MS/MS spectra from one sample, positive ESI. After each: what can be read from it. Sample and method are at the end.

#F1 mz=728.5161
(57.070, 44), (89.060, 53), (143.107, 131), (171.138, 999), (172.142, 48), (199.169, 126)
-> Ion C36H74NO13+, likely [M+NH4]+ of C36H70O13; structure open. RT = 461 s.
Possible structures for C36H70O13 [M+NH4]+ (probability): CCCCCCCC(=O)OCCOCCOCCOCCOCCOCCOCCOCCOCCOCCOC(=O)CCCCCCC 45%; CCCCCCCC(=O)OCCOCCOCCOCCOCCOCCOCCOCCOCCOCCOC(=O)C(CC)CCCC 15%; CCCCC(CC)C(=O)OCCOCCOCCOCCOCCOCCOCCOCCOCCOCCOC(=O)C(CC)CCCC 4%; not listed 36%
Annotated peaks: 57.070: C4H9+; 89.060: C4H9O2+; 143.107: C8H15O2+; 171.138: C10H19O2+; 199.169: C12H23O2+

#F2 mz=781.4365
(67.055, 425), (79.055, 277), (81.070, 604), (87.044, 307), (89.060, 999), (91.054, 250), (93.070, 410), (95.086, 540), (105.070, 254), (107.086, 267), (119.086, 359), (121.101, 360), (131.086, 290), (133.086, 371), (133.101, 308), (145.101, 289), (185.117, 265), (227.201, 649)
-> Formula only (level 4): C41H64O14, [M+H]+. RT = 464 s.
Annotated peaks: 67.055: C5H7+; 79.055: C6H7+; 81.070: C6H9+; 87.044: C4H7O2+; 89.060: C4H9O2+; 91.054: C7H7+; 93.070: C7H9+; 95.086: C7H11+; 105.070: C8H9+; 107.086: C8H11+; 119.086: C9H11+; 121.101: C9H13+; 131.086: C10H11+; 145.101: C11H13+; 185.117: C10H17O3+; 227.201: C14H27O2+

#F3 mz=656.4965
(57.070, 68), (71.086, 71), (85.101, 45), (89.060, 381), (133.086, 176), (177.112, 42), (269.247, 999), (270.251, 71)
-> Ion C33H70NO11+, likely [M+NH4]+ of C33H66O11; structure open. Likely class: Fatty Acyls. RT = 467 s.
Possible structures for C33H66O11 [M+NH4]+ (probability): CCCCCCCCCCCCCCC(=O)OCCOCCOCCOCCOCCOCCOCCOCCOCCO (in silico) 16%; CC(C)CCCCCCCCCCCC(=O)OCCOCCOCCOCCOCCOCCOCCOCCOCCO (in silico) 3%; not listed 81%
Annotated peaks: 57.070: C4H9+; 71.086: C5H11+; 85.101: C6H13+; 89.060: C4H9O2+; 269.247: C17H33O2+

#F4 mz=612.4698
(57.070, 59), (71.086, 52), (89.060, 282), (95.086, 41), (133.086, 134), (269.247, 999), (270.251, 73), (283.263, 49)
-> Ion C31H66NO10+, likely [M+NH4]+ of C31H62O10; structure open. Likely class: Fatty Acyls. RT = 470 s.
Possible structures for C31H62O10 [M+NH4]+ (probability): CCCCCCCCCCCCCCC(=O)OCCOCCOCCOCCOCCOCCOCCOCCO (in silico) 17%; CC(C)CCCCCCCCCCCC(=O)OCCOCCOCCOCCOCCOCCOCCOCCO (in silico) 3%; not listed 80%
Annotated peaks: 57.070: C4H9+; 71.086: C5H11+; 89.060: C4H9O2+; 95.086: C7H11+; 269.247: C17H33O2+; 283.263: C18H35O2+

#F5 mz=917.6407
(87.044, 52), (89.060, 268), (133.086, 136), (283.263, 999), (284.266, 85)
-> Composition C46H93O17+; not identified further. This ion alone may not settle the call. RT = 480 s.
Annotated peaks: 87.044: C4H7O2+; 89.060: C4H9O2+; 283.263: C18H35O2+

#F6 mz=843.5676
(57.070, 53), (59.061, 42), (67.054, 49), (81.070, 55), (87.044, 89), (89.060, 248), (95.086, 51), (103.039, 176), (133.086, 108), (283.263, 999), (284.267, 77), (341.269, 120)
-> Composition C42H83O16+; not identified further. This ion alone may not settle the call. RT = 484 s.
Annotated peaks: 57.070: C4H9+; 67.054: C5H7+; 81.070: C6H9+; 87.044: C4H7O2+; 89.060: C4H9O2+; 95.086: C7H11+; 103.039: C4H7O3+; 283.263: C18H35O2+; 341.269: C20H37O4+

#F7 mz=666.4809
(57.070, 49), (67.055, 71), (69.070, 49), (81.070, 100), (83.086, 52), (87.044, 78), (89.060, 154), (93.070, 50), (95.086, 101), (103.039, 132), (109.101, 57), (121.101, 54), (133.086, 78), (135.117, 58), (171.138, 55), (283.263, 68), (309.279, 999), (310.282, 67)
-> Ion C34H68NO11+, likely [M+NH4]+ of C34H64O11; structure open. RT = 496 s.
Possible structures for C34H64O11 [M+NH4]+ (probability): CCCCCCCCC=CCCCCCCCC(=O)OCCOCCOCCOCCOCCOCCOCCOCC(=O)O (in silico) 10%; CCCCCCCCC=CCCCCCCCC(=O)OCCOCCOCC(OCCO)C1OCC(OCCO)C1OCCO 5%; CCCCCCCCC=CCCCCCCCC(=O)OCCOCC(OCCO)C1OCC(OCCOCCO)C1OCCO 5%; not listed 80%
Annotated peaks: 57.070: C4H9+; 67.055: C5H7+; 69.070: C5H9+; 81.070: C6H9+; 83.086: C6H11+; 87.044: C4H7O2+; 89.060: C4H9O2+; 93.070: C7H9+; 95.086: C7H11+; 103.039: C4H7O3+; 109.101: C8H13+; 121.101: C9H13+; 135.117: C10H15+; 171.138: C10H19O2+; 283.263: C18H35O2+; 309.279: C20H37O2+

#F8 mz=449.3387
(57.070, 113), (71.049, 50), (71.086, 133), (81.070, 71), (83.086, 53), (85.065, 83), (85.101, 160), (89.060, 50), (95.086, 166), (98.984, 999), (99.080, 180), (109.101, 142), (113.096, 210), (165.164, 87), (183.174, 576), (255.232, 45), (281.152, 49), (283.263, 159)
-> Composition C29H46NaO2+; not identified further. This ion alone may not settle the call. RT = 500 s.
Annotated peaks: 57.070: C4H9+; 71.049: C4H7O+; 71.086: C5H11+; 81.070: C6H9+; 83.086: C6H11+; 85.065: C5H9O+; 85.101: C6H13+; 95.086: C7H11+; 99.080: C6H11O+; 109.101: C8H13+; 113.096: C7H13O+; 165.164: C12H21+; 183.174: C12H23O+; 255.232: C16H31O2+; 281.152: C17H22NaO2+; 283.263: C18H35O2+

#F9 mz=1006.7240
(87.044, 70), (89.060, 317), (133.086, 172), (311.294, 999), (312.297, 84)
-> Ion C50H104NO18+, likely [M+NH4]+ of C50H100O18; structure open. RT = 517 s.
Possible structures for C50H100O18 [M+NH4]+ (probability): CCCCCCCCCCCCCCCCCC(=O)OCCOCCOCCOCCOCCOCCOCCOCCOCCOCCOCCOCCOCCOCCOCCOCCO (in silico) 21%; not listed 79%
Annotated peaks: 87.044: C4H7O2+; 89.060: C4H9O2+; 311.294: C20H39O2+

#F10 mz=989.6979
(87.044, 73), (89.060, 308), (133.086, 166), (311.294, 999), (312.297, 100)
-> Composition C50H101O18+; not identified further. This ion alone may not settle the call. RT = 517 s.
Annotated peaks: 87.044: C4H7O2+; 89.060: C4H9O2+; 311.294: C20H39O2+

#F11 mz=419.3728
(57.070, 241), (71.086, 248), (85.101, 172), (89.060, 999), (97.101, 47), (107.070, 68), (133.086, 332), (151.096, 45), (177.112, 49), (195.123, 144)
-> Ion C24H51O5+, likely [M+H]+ of C24H50O5; structure open. Likely class: Organooxygen compounds. RT = 521 s.
Possible structures for C24H50O5 [M+H]+ (probability): 2-[2-[2-(2-hexadecoxyethoxy)ethoxy]ethoxy]ethanol, CCCCCCCCCCCCCCCCOCCOCCOCCOCCO 49%; not listed 51%
Annotated peaks: 57.070: C4H9+; 71.086: C5H11+; 85.101: C6H13+; 97.101: C7H13+; 107.070: C4H11O3+; 151.096: C6H15O4+; 195.123: C8H19O5+

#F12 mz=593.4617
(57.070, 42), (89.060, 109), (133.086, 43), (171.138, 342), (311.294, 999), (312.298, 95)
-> Composition C32H65O9+; not identified further. Likely class: Fatty Acyls. RT = 526 s.
Annotated peaks: 57.070: C4H9+; 171.138: C10H19O2+; 311.294: C20H39O2+

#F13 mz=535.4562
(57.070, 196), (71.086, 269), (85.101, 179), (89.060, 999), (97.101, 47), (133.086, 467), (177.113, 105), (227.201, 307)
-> Composition C30H63O7+; not identified further. Likely class: Organooxygen compounds. RT = 555 s.
Annotated peaks: 57.070: C4H9+; 71.086: C5H11+; 85.101: C6H13+; 97.101: C7H13+; 227.201: C14H27O2+

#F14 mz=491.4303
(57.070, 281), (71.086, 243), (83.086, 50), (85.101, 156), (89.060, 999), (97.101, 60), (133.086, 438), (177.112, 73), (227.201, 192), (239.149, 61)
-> Composition C28H59O6+; not identified further. Likely class: Organooxygen compounds. RT = 556 s.
Annotated peaks: 57.070: C4H9+; 71.086: C5H11+; 83.086: C6H11+; 85.101: C6H13+; 97.101: C7H13+; 227.201: C14H27O2+; 239.149: C10H23O6+

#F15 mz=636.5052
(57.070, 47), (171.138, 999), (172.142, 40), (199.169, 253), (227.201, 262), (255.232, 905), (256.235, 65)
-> Ion C34H70NO9+, likely [M+NH4]+ of C34H66O9; structure open. RT = 563 s.
Possible structures for C34H66O9 [M+NH4]+ (probability): CCCCCCCCCCCCCC(=O)OCCOCCOCCOCCOCCOCCOC(=O)CCCCCCC (in silico) 20%; CCCCCCCCCCCC(=O)OCCOCCOCCOCCOCCOCCOC(=O)CCCCCCCCC 3%; not listed 77%
Annotated peaks: 57.070: C4H9+; 171.138: C10H19O2+; 199.169: C12H23O2+; 227.201: C14H27O2+; 255.232: C16H31O2+

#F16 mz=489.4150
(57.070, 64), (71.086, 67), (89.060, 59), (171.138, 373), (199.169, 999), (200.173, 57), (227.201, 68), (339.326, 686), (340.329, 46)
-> Best ion formula, uncertain: C28H57O6+. RT = 564 s.
Possible structures for C28H56O6 [M+H]+ (probability): 2-[2-[2-(2-decoxyethoxy)ethoxy]ethoxy]ethyl decanoate, CCCCCCCCCCOCCOCCOCCOCCOC(=O)CCCCCCCCC 14%; octyl 4-[2-[2-(2-decoxyethoxy)ethoxy]ethoxy]butanoate, CCCCCCCCCCOCCOCCOCCOCCCC(=O)OCCCCCCCC 8%; CCCCCCCCCCOCCOCCOCCOCCCC(=O)OCC(CC)CCCC 7%; octan-2-yl 4-[2-[2-(2-decoxyethoxy)ethoxy]ethoxy]butanoate, CCCCCCCCCCOCCOCCOCCOCCCC(=O)OC(C)CCCCCC 6%; not listed 65%
Annotated peaks: 57.070: C4H9+; 71.086: C5H11+; 171.138: C10H19O2+; 199.169: C12H23O2+; 227.201: C14H27O2+; 339.326: C22H43O2+

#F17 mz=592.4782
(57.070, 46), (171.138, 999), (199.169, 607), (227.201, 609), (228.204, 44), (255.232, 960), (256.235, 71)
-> Ion C32H66NO8+, likely [M+NH4]+ of C32H62O8; structure open. RT = 565 s.
Possible structures for C32H62O8 [M+NH4]+ (probability): CCCCCCCCCCCCCC(=O)OCCOCCOCCOCCOCCOC(=O)CCCCCCC (in silico) 20%; CCCCCCCCCCCC(=O)OCCOCCOCCOCCOCCOC(=O)CCCCCCCCC 4%; not listed 76%
Annotated peaks: 57.070: C4H9+; 171.138: C10H19O2+; 199.169: C12H23O2+; 227.201: C14H27O2+; 255.232: C16H31O2+

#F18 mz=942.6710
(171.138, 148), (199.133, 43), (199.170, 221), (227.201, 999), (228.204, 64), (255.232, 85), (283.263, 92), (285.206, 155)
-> Not annotated. RT = 566 s

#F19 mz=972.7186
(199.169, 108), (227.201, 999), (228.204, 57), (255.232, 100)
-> Ion C50H102NO16+, likely [M+NH4]+ of C50H98O16; structure open. Likely class: Glycerolipids. RT = 569 s.
Possible structures for C50H98O16 [M+NH4]+ (probability): CCCCCCCCCCCC(=O)OCCOCCOCCOCCOCCOCCOCCOCCOCCOCCOCCOCCOCCOC(=O)CCCCCCCCCCC 30%; CCCCCCCCCCCCCC(=O)OCCOCCOCCOCCOCCOCCOCCOCCOCCOCCOCCOCCOCCOC(=O)CCCCCCCCC (in silico) 8%; not listed 62%
Annotated peaks: 199.169: C12H23O2+; 227.201: C14H27O2+; 255.232: C16H31O2+

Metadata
Sample origin: Homo sapiens
Instrument: Q Exactive
Study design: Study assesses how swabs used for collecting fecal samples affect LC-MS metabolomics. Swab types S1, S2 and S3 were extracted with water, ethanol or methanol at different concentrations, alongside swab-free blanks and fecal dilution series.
Extract: 90% methanol
Material: feces
Swab type: S1
Method: C18 RP-UHPLC Q Exactive positive
Study: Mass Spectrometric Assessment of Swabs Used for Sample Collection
